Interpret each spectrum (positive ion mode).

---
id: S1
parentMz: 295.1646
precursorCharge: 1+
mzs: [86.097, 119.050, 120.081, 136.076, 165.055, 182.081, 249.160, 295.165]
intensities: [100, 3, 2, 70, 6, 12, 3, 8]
ann: ["C5H12N+", "C8H7O+ (C7H16N2O3 lost)", "C8H10N+ (C7H13NO4 lost)", "C8H10NO+ (C7H13NO3 lost)", "C9H9O3+ (C6H14N2O lost)", "C9H12NO3+ (C6H11NO lost)", null, "C15H23N2O4+ precursor"]
ID: [M+H]+ of Ile-Tyr (C15H22N2O4); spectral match. CCC(C)C(N)C(=O)NC(Cc1ccc(O)cc1)C(=O)O No standard was run, so an isomer is possible. Belongs to Carboxylic acids and derivatives. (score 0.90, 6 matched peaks). Observed at 1.6 min.

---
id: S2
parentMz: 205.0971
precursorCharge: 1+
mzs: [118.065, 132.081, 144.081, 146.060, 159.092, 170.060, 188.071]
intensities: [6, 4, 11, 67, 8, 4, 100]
ann: ["C8H8N+ (C3H5NO2 lost)", "C9H10N+ (C2H3NO2 lost)", "C10H10N+ (CH3NO2 lost)", "C9H8NO+ (C2H5NO lost)", "C10H11N2+ (CH2O2 lost)", "C11H8NO+ (H2O + NH3 lost)", "C11H10NO2+ (NH3 lost)"]
ID: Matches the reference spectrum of Tryptophan. Formula C11H12N2O2, ion [M+H]+, structure [nH]1cc(CC(N)C(=O)O)c2ccccc12. The isomer O=C(O)CNCc1c[nH]c2ccccc12 fits about as well. Compound class: Organoheterocyclic compounds / Indoles and derivatives. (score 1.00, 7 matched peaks). Observed at 1.6 min.

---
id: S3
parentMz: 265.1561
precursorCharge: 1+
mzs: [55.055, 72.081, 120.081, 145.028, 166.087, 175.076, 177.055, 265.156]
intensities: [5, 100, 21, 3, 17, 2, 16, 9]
ann: ["C4H7+", "C4H10N+ (*CCCCN)", "C8H10N+ (C6H11NO3 lost)", null, "C9H12NO2+ (C5H9NO lost)", null, "C10H9O3+ feruloyl acylium", "C14H21N2O3+ precursor"]
ID: C14H20N2O3, seen as [M+H]+; assigned to Feruloylputrescine, COc1cc(C=CC(=O)NCCCCN)ccc1O. Likely class: Cinnamic acids and derivatives. Observed at 1.7 min.
Candidates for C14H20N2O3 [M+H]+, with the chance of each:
- Feruloylputrescine, COc1cc(C=CC(=O)NCCCCN)ccc1O 0.90
- something else 0.10

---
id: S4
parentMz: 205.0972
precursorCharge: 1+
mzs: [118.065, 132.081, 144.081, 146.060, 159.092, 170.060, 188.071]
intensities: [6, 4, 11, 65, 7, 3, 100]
ann: ["C8H8N+ (C3H5NO2 lost)", "C9H10N+ (C2H3NO2 lost)", "C10H10N+ (CH3NO2 lost)", "C9H8NO+ (C2H5NO lost)", "C10H11N2+ (CH2O2 lost)", "C11H8NO+ (H2O + NH3 lost)", "C11H10NO2+ (NH3 lost)"]
ID: [M+H]+ of Tryptophan (C11H12N2O2); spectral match. NC(Cc1c[nH]c2ccccc12)C(=O)O Could also be O=C(O)CNCc1c[nH]c2ccccc12. Compound class: Organoheterocyclic compounds > Indoles and derivatives. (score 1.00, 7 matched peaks). Observed at 1.7 min.

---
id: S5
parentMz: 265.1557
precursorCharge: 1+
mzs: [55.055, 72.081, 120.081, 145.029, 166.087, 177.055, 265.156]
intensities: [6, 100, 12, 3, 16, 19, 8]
ann: ["C4H7+", "C4H10N+ (*CCCCN)", "C8H10N+ (C6H11NO3 lost)", null, "C9H12NO2+ (C5H9NO lost)", "C10H9O3+ feruloyl acylium", "C14H21N2O3+ precursor"]
ID: C14H20N2O3, seen as [M+H]+; assigned to Feruloylputrescine, COc1cc(C=CC(=O)NCCCCN)ccc1O. Likely class: Cinnamic acids and derivatives. Observed at 1.7 min.
Candidates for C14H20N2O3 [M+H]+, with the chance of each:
- Feruloylputrescine, COc1cc(C=CC(=O)NCCCCN)ccc1O 0.91
- something else 0.09

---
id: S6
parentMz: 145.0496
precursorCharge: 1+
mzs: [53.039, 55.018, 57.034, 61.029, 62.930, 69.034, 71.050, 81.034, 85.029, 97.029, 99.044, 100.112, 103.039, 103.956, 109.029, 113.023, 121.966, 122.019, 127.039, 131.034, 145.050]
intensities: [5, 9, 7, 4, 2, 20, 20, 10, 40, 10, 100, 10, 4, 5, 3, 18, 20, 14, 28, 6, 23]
ann: ["C4H5+ (C2H4O4 lost)", "C3H3O+ (C3H6O3 lost)", "C3H5O+ (C3H4O3 lost)", "C2H5O2+ (C4H4O2 lost)", null, "C4H5O+ (C2H4O3 lost)", "C4H7O+ (C2H2O3 lost)", "C5H5O+ (CH2O2 + H2O lost)", "C4H5O2+ (C2H4O2 lost)", "C5H5O2+ (CH4O2 lost)", "C5H7O2+ (CH2O2 lost)", null, "C4H7O3+ (C2H2O lost)", null, null, "C5H5O3+ (CH4O lost)", null, null, "C6H7O3+ (H2O lost)", "C5H7O4+ (CH2 lost)", "C6H9O4+ precursor"]
ID: The ion is C6H9O4+. Observed at 1.8 min.

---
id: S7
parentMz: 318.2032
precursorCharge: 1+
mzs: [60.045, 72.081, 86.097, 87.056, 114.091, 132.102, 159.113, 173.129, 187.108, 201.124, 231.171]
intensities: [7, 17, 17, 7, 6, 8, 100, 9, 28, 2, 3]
ann: ["C2H6NO+", "C4H10N+", "C5H12N+", "C3H7N2O+", "C6H12NO+", "C6H14NO2+ (C8H14N2O3 lost)", "C7H15N2O2+ (C7H13NO3 lost)", "C8H17N2O2+ (C6H11NO3 lost)", "C8H15N2O3+ (C6H13NO2 lost)", null, null]
ID: C14H28N3O5+; most likely C14H27N3O5 as [M+H]+. No structure assigned. Likely class: Carboxylic acids and derivatives. Observed at 1.8 min.
Candidates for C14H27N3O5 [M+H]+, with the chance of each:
- Ser-Val-Leu, CC(C)CC(NC(=O)C(NC(=O)C(N)CO)C(C)C)C(=O)O 0.15
- Ser-Val-Ile, CCC(C)C(NC(=O)C(NC(=O)C(N)CO)C(C)C)C(=O)O 0.12
- something else 0.73

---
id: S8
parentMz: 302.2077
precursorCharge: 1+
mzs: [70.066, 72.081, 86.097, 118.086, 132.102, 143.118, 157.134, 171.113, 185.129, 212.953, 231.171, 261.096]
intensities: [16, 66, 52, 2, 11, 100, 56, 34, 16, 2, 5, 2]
ann: ["C4H8N+", "C4H10N+", "C5H12N+", null, "C6H14NO2+ (C8H14N2O2 lost)", "C7H15N2O+ (C7H13NO3 lost)", "C8H17N2O+ (C6H11NO3 lost)", "C8H15N2O2+ (C6H13NO2 lost)", "C9H17N2O2+ (C5H11NO2 lost)", null, "C11H23N2O3+ (C3H5NO lost)", null]
ID: C14H28N3O4+; most likely C14H27N3O4 as [M+H]+. No structure assigned. Observed at 1.8 min.
Candidates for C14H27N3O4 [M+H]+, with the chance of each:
- Ala-Val-Ile, CCC(C)C(NC(=O)C(NC(=O)C(C)N)C(C)C)C(=O)O 0.18
- Ala-Val-Leu, CC(C)CC(NC(=O)C(NC(=O)C(C)N)C(C)C)C(=O)O 0.12
- something else 0.70

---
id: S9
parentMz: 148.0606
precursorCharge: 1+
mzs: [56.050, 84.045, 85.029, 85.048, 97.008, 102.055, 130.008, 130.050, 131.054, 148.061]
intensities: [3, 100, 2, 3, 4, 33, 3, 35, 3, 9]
ann: ["C3H6N+ (C2H4O4 lost)", "C4H6NO+ (CH2O2 + H2O lost)", "C4H5O2+ (CH5NO2 lost)", null, null, "C4H8NO2+ (CH2O2 lost)", null, "C5H8NO3+ (H2O lost)", null, "C5H10NO4+ precursor"]
ID: Level 2: glutamic acid | C5H9NO4 | [M+H]+ | C(CC(N)C(=O)O)C(=O)O. Belongs to Carboxylic acids and derivatives. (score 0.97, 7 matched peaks). Observed at 1.9 min.

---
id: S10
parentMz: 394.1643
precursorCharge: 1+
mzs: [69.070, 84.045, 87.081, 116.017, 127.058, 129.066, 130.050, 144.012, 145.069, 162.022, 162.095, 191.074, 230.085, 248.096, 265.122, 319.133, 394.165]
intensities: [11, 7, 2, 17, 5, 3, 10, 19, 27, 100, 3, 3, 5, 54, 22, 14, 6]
ann: ["C5H9+", "C4H6NO+", "C5H11O+", "C4H6NOS+", null, "C5H9N2O2+", "C5H8NO3+", "C5H6NO2S+", "C7H13OS+", "C5H8NO3S+", "C7H16NOS+", "C8H15O3S+", null, "C10H18NO4S+ (C5H10N2O3 lost)", "C10H21N2O4S+ (C5H7NO3 lost)", "C13H23N2O5S+ (C2H5NO2 lost)", "C15H28N3O7S+ precursor"]
ID: Level 3: related to the [M+H]+ ion of S-hexyl-glutathione, CCCCCCSCC(NC(=O)CCC(N)C(=O)O)C(=O)NCC(=O)O, with +O -CH2 (+1.9793 Da). So [M+H]+ of C15H27N3O7S. The scaffold is a hypothesis. Observed at 1.9 min.

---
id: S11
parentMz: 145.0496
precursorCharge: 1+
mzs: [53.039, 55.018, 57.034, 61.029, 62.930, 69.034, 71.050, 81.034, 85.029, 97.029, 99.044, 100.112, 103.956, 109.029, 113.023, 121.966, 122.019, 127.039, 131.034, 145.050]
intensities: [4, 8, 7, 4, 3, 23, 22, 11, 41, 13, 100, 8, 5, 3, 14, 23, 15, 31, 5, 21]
ann: ["C4H5+ (C2H4O4 lost)", "C3H3O+ (C3H6O3 lost)", "C3H5O+ (C3H4O3 lost)", "C2H5O2+ (C4H4O2 lost)", null, "C4H5O+ (C2H4O3 lost)", "C4H7O+ (C2H2O3 lost)", "C5H5O+ (CH2O2 + H2O lost)", "C4H5O2+ (C2H4O2 lost)", "C5H5O2+ (CH4O2 lost)", "C5H7O2+ (CH2O2 lost)", null, null, null, null, null, null, "C6H7O3+ (H2O lost)", null, "C6H9O4+ precursor"]
ID: Level 3: related to the [M+H-H2O]+ ion of Monomethyl glutaric acid, COC(=O)CCCC(=O)O, with +O (+15.9949 Da). Ion formula C6H9O4+. The formula is firmer than the structure. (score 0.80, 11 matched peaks). Observed at 1.9 min.

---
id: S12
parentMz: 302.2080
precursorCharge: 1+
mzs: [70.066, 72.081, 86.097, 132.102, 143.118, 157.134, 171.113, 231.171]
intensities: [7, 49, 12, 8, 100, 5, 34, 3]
ann: ["C4H8N+", "C4H10N+", "C5H12N+", "C6H14NO2+ (C8H14N2O2 lost)", "C7H15N2O+ (C7H13NO3 lost)", "C8H17N2O+ (C6H11NO3 lost)", "C8H15N2O2+ (C6H13NO2 lost)", null]
ID: C14H28N3O4+; most likely C14H27N3O4 as [M+H]+. No structure assigned. Observed at 1.9 min.
Candidates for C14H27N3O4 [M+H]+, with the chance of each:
- Ala-Val-Ile, CCC(C)C(NC(=O)C(NC(=O)C(C)N)C(C)C)C(=O)O 0.18
- Ala-Val-Leu, CC(C)CC(NC(=O)C(NC(=O)C(C)N)C(C)C)C(=O)O 0.12
- something else 0.70

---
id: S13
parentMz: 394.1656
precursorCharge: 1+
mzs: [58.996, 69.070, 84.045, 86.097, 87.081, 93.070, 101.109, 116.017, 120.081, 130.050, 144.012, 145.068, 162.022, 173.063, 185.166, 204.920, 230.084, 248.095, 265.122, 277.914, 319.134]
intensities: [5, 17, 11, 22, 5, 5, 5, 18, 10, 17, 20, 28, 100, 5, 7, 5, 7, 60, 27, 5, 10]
ann: ["C2H3S+", "C5H9+", "C4H6NO+", "C5H12N+", "C5H11O+", "C7H9+", null, "C4H6NOS+", "C8H10N+", "C5H8NO3+", "C5H6NO2S+", "C7H13OS+", "C5H8NO3S+", "C8H13O2S+", "C10H21N2O+", null, null, "C10H18NO4S+ (C5H10N2O3 lost)", "C10H21N2O4S+ (C5H7NO3 lost)", null, null]
ID: C15H28N3O7S+; most likely C15H27N3O7S as [M+H]+. No structure assigned. Likely class: Carboxylic acids and derivatives. Observed at 1.9 min.
Candidates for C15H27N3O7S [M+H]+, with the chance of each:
- NC(CCC(=O)NC(CSCCCCCO)C(=O)NCC(=O)O)C(=O)O 0.28
- CCCC(O)CSCC(NC(=O)CCC(N)C(=O)O)C(=O)NCC(=O)O 0.06
- CC(C)(CCO)SCC(NC(=O)CCC(N)C(=O)O)C(=O)NCC(=O)O 0.04
- something else 0.62

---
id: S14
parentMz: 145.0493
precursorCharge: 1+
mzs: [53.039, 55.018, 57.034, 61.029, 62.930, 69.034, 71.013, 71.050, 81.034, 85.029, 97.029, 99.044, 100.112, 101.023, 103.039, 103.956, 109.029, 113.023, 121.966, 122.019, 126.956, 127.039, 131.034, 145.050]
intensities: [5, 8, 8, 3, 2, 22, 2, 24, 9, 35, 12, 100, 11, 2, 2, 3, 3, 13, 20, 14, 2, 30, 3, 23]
ann: ["C4H5+ (C2H4O4 lost)", "C3H3O+ (C3H6O3 lost)", "C3H5O+ (C3H4O3 lost)", null, null, "C4H5O+ (C2H4O3 lost)", null, "C4H7O+ (C2H2O3 lost)", "C5H5O+ (CH2O2 + H2O lost)", "C4H5O2+ (C2H4O2 lost)", "C5H5O2+ (CH4O2 lost)", "C5H7O2+ (CH2O2 lost)", null, null, null, null, null, "C5H5O3+ (CH4O lost)", null, null, null, "C6H7O3+ (H2O lost)", null, "C6H9O4+ precursor"]
ID: The ion is C6H9O4+. Observed at 1.9 min.

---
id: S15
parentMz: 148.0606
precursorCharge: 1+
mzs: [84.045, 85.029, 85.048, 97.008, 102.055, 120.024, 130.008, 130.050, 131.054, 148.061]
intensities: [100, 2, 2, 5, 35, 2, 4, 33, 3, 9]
ann: ["C4H6NO+ (CH2O2 + H2O lost)", "C4H5O2+ (CH5NO2 lost)", null, null, "C4H8NO2+ (CH2O2 lost)", null, null, "C5H8NO3+ (H2O lost)", null, "C5H10NO4+ precursor"]
ID: C5H9NO4, seen as [M+H]+. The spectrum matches glutamic acid, NC(CCC(=O)O)C(=O)O (MSI level 2). (Organic acids and derivatives / Carboxylic acids and derivatives). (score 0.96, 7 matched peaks). Observed at 2.0 min.

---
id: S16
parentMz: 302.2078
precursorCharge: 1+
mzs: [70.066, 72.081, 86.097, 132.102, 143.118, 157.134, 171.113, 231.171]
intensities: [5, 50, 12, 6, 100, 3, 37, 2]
ann: ["C4H8N+", "C4H10N+", "C5H12N+", "C6H14NO2+ (C8H14N2O2 lost)", "C7H15N2O+ (C7H13NO3 lost)", null, "C8H15N2O2+ (C6H13NO2 lost)", null]
ID: C14H28N3O4+; most likely C14H27N3O4 as [M+H]+. No structure assigned. Observed at 2.0 min.
Candidates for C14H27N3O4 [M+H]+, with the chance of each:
- Ala-Val-Ile, CCC(C)C(NC(=O)C(NC(=O)C(C)N)C(C)C)C(=O)O 0.18
- Ala-Val-Leu, CC(C)CC(NC(=O)C(NC(=O)C(C)N)C(C)C)C(=O)O 0.12
- something else 0.70

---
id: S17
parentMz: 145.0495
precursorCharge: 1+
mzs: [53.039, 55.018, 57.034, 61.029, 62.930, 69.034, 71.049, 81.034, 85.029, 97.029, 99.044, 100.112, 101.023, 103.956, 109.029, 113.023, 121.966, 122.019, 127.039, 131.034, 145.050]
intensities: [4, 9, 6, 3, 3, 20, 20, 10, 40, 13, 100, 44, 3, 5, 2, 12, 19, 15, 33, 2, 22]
ann: ["C4H5+ (C2H4O4 lost)", "C3H3O+ (C3H6O3 lost)", "C3H5O+ (C3H4O3 lost)", null, null, "C4H5O+ (C2H4O3 lost)", "C4H7O+ (C2H2O3 lost)", "C5H5O+ (CH2O2 + H2O lost)", "C4H5O2+ (C2H4O2 lost)", "C5H5O2+ (CH4O2 lost)", "C5H7O2+ (CH2O2 lost)", null, null, null, null, "C5H5O3+ (CH4O lost)", null, null, "C6H7O3+ (H2O lost)", null, "C6H9O4+ precursor"]
ID: The ion is C6H9O4+. Observed at 2.0 min.

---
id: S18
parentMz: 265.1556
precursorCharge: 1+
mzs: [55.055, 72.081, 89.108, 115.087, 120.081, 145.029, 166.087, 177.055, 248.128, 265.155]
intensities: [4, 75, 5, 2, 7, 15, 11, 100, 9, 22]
ann: [null, "C4H10N+ (C10H11NO3 lost)", "C4H13N2+ (C10H8O3 lost)", "C5H11N2O+ (C9H10O2 lost)", null, "C9H5O2+ (C5H16N2O lost)", null, "C10H9O3+ (C4H12N2 lost)", "C14H18NO3+ (NH3 lost)", "C14H21N2O3+ precursor"]
ID: Tentative: Feruloylputrescine (C14H20N2O3, [M+H]+), c1(OC)cc(C=CC(=O)NCCCCN)ccc1O, or a close isomer. (Phenylpropanoids and polyketides / Cinnamic acids and derivatives). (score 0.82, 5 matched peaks). Observed at 2.1 min.

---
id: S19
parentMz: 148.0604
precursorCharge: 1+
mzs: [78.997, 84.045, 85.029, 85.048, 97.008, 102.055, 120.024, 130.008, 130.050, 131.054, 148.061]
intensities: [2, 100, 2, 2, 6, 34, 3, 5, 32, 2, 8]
ann: [null, "C4H6NO+ (CH2O2 + H2O lost)", "C4H5O2+ (CH5NO2 lost)", null, null, "C4H8NO2+ (CH2O2 lost)", null, null, "C5H8NO3+ (H2O lost)", null, "C5H10NO4+ precursor"]
ID: [M+H]+ of glutamic acid (C5H9NO4); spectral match. NC(CCC(=O)O)C(=O)O. Class: Carboxylic acids and derivatives. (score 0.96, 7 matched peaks). Observed at 2.1 min.

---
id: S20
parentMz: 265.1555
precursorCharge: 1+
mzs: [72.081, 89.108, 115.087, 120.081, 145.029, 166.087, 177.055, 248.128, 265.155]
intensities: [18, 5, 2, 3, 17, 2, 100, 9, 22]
ann: ["C4H10N+ (*CCCCN)", "C4H13N2+ (*NCCCCN)", "C5H11N2O+ (*C(=O)NCCCCN)", null, "C9H5O2+ (C5H16N2O lost)", null, "C10H9O3+ feruloyl acylium", "C14H18NO3+ (NH3 lost)", "C14H21N2O3+ precursor"]
ID: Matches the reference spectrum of Feruloylputrescine. Formula C14H20N2O3, ion [M+H]+, structure COc1cc(C=CC(=O)NCCCCN)ccc1O. Belongs to Phenylpropanoids and polyketides / Cinnamic acids and derivatives. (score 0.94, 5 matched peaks). Observed at 2.2 min.

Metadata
Acquired on: Q Exactive
This injection: method: reverse phase C18, positive ESI, Q Exactive; material: Tomato; extract: methanol-water 1:1
Title: Burger ingredients common human diet
